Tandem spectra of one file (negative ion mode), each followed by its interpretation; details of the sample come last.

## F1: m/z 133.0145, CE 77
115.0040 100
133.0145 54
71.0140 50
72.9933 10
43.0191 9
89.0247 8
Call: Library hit: Malic acid; C4H6O5; [M-H]-; O=C(O)CC(O)C(=O)O. Retention 17.4 min.
Assigned peaks: m/z 133.0145 C4H5O5- (precursor) | m/z 115.0040 C4H3O4- (loss of H2O) | m/z 89.0247 C3H5O3- (loss of CO2) | m/z 72.9933 C2HO3- (loss of C2H4O2) | m/z 71.0140 C3H3O2- (loss of CH2O3) | m/z 43.0191 C2H3O- (loss of C2H2O4)

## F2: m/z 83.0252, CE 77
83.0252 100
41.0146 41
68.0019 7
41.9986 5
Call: Ion C3H3N2O-, likely [M-H]- of C3H4N2O; structure open. Confidence 0.99. Retention 17.4 min.
Assigned peaks: m/z 83.0252 C3H3N2O- (precursor) | m/z 68.0019 C2N2O-• | m/z 41.9986 CNO- (loss of C2H3N)
Possible structures for C3H4N2O [M-H]- (probability): N-cyanoacetamide, CC(=O)NC#N, p=0.37 | other, p=0.63

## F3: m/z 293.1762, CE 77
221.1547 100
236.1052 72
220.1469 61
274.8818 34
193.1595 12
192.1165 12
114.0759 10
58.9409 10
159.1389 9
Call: Ion C17H25O4-; neutral C15H22O2, RDBE 5; structure open. Retention 17.4 min.
Assigned peaks: m/z 236.1052 C13H16O4-• | m/z 221.1547 C14H21O2- (loss of C3H4O2) | m/z 220.1469 C14H20O2-• | m/z 193.1595 C13H21O- | m/z 192.1165 C12H16O2-• | m/z 159.1389 C9H19O2-

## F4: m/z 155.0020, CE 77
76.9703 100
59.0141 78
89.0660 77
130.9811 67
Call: Composition C3H7O5S-; not identified further. Confidence 0.92. Retention 17.4 min.
Assigned peaks: m/z 76.9703 CHO2S- (loss of C2H6O3) | m/z 59.0141 C2H3O2- (loss of CH4O3S)

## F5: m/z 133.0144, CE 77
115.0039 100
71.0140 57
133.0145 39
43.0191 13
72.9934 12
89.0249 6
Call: Neutral formula C4H6O5 ([M-H]-); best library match Malic acid, SMILES O=C(O)CC(O)C(=O)O. Retention 17.5 min.
Assigned peaks: m/z 133.0145 C4H5O5- (precursor) | m/z 115.0039 C4H3O4- (loss of H2O) | m/z 89.0249 C3H5O3- (loss of CO2) | m/z 72.9934 C2HO3- (loss of C2H4O2) | m/z 71.0140 C3H3O2- (loss of CH2O3) | m/z 43.0191 C2H3O- (loss of C2H2O4)

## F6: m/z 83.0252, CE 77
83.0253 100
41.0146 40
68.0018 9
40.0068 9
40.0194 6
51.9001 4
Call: Ion C3H3N2O-, likely [M-H]- of C3H4N2O; structure open. Confidence 0.98. Retention 17.5 min.
Assigned peaks: m/z 83.0253 C3H3N2O- (precursor) | m/z 68.0018 C2N2O-• | m/z 40.0194 C2H2N- (loss of HNCO)
Possible structures for C3H4N2O [M-H]- (probability): N-cyanoacetamide, CC(=O)NC#N, p=0.43 | other, p=0.57

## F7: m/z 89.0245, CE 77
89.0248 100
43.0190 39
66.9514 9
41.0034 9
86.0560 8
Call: Composition C3H5O3-; not identified further. Confidence 1.00. Retention 17.5 min.
Assigned peaks: m/z 89.0248 C3H5O3- (precursor) | m/z 43.0190 C2H3O- (loss of CH2O2) | m/z 41.0034 C2HO- (loss of CH4O2)

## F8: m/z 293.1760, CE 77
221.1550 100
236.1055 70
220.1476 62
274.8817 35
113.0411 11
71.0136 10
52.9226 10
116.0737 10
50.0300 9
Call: The ion is best explained as C17H25O4-. Retention 17.5 min.
Assigned peaks: m/z 236.1055 C13H16O4-• | m/z 221.1550 C14H21O2- (loss of C3H4O2) | m/z 220.1476 C14H20O2-• | m/z 71.0136 C3H3O2-

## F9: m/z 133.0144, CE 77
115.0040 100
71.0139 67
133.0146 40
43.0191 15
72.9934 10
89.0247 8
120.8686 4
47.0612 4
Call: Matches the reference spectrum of Malic acid. Formula C4H6O5, ion [M-H]-, structure O=C(O)CC(O)C(=O)O. Retention 17.5 min.
Assigned peaks: m/z 133.0146 C4H5O5- (precursor) | m/z 115.0040 C4H3O4- (loss of H2O) | m/z 89.0247 C3H5O3- (loss of CO2) | m/z 72.9934 C2HO3- (loss of C2H4O2) | m/z 71.0139 C3H3O2- (loss of CH2O3) | m/z 43.0191 C2H3O- (loss of C2H2O4)

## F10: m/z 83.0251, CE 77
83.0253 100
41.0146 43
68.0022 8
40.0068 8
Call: Ion C3H3N2O-, likely [M-H]- of C3H4N2O; structure open. Confidence 0.99. Retention 17.5 min.
Assigned peaks: m/z 83.0253 C3H3N2O- (precursor) | m/z 68.0022 C2N2O-•
Possible structures for C3H4N2O [M-H]- (probability): N-cyanoacetamide, CC(=O)NC#N, p=0.43 | other, p=0.57

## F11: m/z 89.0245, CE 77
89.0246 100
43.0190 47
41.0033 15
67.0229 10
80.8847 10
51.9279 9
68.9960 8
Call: Composition C3H5O3-; not identified further. Likely class: Hydroxy acids and derivatives. Confidence 1.00. Retention 17.5 min.
Assigned peaks: m/z 89.0246 C3H5O3- (precursor) | m/z 43.0190 C2H3O- (loss of CH2O2) | m/z 41.0033 C2HO- (loss of CH4O2)

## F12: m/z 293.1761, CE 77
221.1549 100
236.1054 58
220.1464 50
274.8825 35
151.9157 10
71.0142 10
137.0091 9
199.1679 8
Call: Unknown. Retention 17.5 min.

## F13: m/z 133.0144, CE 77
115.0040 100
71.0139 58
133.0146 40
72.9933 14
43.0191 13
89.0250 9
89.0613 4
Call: Putatively Malic acid (C4H6O5, [M-H]-): O=C(O)CC(O)C(=O)O. (Organic acids and derivatives / Hydroxy acids and derivatives). Retention 17.6 min.
Assigned peaks: m/z 133.0146 C4H5O5- (precursor) | m/z 115.0040 C4H3O4- (loss of H2O) | m/z 89.0250 C3H5O3- (loss of CO2) | m/z 72.9933 C2HO3- (loss of C2H4O2) | m/z 71.0139 C3H3O2- (loss of CH2O3) | m/z 43.0191 C2H3O- (loss of C2H2O4)

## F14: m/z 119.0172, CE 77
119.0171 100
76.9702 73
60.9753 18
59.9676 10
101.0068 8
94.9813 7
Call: Tentative composition C4H7O2S-. Likely class: Sulfonyls. Confidence 0.51. Retention 17.6 min.
Assigned peaks: m/z 119.0171 C4H7O2S- (precursor) | m/z 101.0068 C4H5OS- (loss of H2O) | m/z 76.9702 CHO2S- (loss of C3H6) | m/z 60.9753 CHOS- (loss of C3H6O)

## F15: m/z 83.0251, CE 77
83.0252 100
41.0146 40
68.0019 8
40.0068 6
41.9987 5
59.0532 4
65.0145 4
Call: Ion C3H3N2O-, likely [M-H]- of C3H4N2O; structure open. Confidence 0.97. Retention 17.6 min.
Assigned peaks: m/z 83.0252 C3H3N2O- (precursor) | m/z 68.0019 C2N2O-• | m/z 65.0145 C3HN2- (loss of H2O) | m/z 41.9987 CNO- (loss of C2H3N)
Possible structures for C3H4N2O [M-H]- (probability): N-cyanoacetamide, CC(=O)NC#N, p=0.31 | other, p=0.69

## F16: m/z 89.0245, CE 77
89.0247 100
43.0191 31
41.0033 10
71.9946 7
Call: Composition C3H5O3-; not identified further. Confidence 1.00. Retention 17.6 min.
Assigned peaks: m/z 89.0247 C3H5O3- (precursor) | m/z 43.0191 C2H3O- (loss of CH2O2) | m/z 41.0033 C2HO- (loss of CH4O2)

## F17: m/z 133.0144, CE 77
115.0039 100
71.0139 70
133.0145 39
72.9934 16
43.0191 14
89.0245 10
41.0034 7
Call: Neutral formula C4H6O5 ([M-H]-); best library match Malic acid, SMILES O=C(O)CC(O)C(=O)O. Retention 17.6 min.
Assigned peaks: m/z 133.0145 C4H5O5- (precursor) | m/z 115.0039 C4H3O4- (loss of H2O) | m/z 89.0245 C3H5O3- (loss of CO2) | m/z 72.9934 C2HO3- (loss of C2H4O2) | m/z 71.0139 C3H3O2- (loss of CH2O3) | m/z 43.0191 C2H3O- (loss of C2H2O4) | m/z 41.0034 C2HO- (loss of C2H4O4)

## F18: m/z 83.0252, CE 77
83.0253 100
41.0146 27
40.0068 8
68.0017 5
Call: Ion C3H3N2O-, likely [M-H]- of C3H4N2O; structure open. Confidence 0.99. Retention 17.7 min.
Assigned peaks: m/z 83.0253 C3H3N2O- (precursor) | m/z 68.0017 C2N2O-•
Possible structures for C3H4N2O [M-H]- (probability): N-cyanoacetamide, CC(=O)NC#N, p=0.43 | other, p=0.57

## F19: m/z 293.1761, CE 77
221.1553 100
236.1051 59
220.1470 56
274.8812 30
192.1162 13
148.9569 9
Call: Formula only (level 4): ion C17H25O4-; adduct uncertain. Retention 17.7 min.
Assigned peaks: m/z 236.1051 C13H16O4-• | m/z 221.1553 C14H21O2- (loss of C3H4O2) | m/z 220.1470 C14H20O2-• | m/z 192.1162 C12H16O2-•

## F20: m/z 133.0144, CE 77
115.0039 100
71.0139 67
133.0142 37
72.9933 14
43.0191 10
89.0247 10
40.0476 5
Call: C4H6O5, seen as [M-H]-. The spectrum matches Malic acid, O=C(O)CC(O)C(=O)O (MSI level 2). (Organic acids and derivatives > Hydroxy acids and derivatives). Retention 17.7 min.
Assigned peaks: m/z 133.0142 C4H5O5- (precursor) | m/z 115.0039 C4H3O4- (loss of H2O) | m/z 89.0247 C3H5O3- (loss of CO2) | m/z 72.9933 C2HO3- (loss of C2H4O2) | m/z 71.0139 C3H3O2- (loss of CH2O3) | m/z 43.0191 C2H3O- (loss of C2H2O4)

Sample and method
Species: Escherichia coli
MS platform: Thermo Orbitrap Exploris 240
This injection: strain: clinical isolate; material: bacterial cell pellet; time: 2 h; dose: 4x MIC
Study: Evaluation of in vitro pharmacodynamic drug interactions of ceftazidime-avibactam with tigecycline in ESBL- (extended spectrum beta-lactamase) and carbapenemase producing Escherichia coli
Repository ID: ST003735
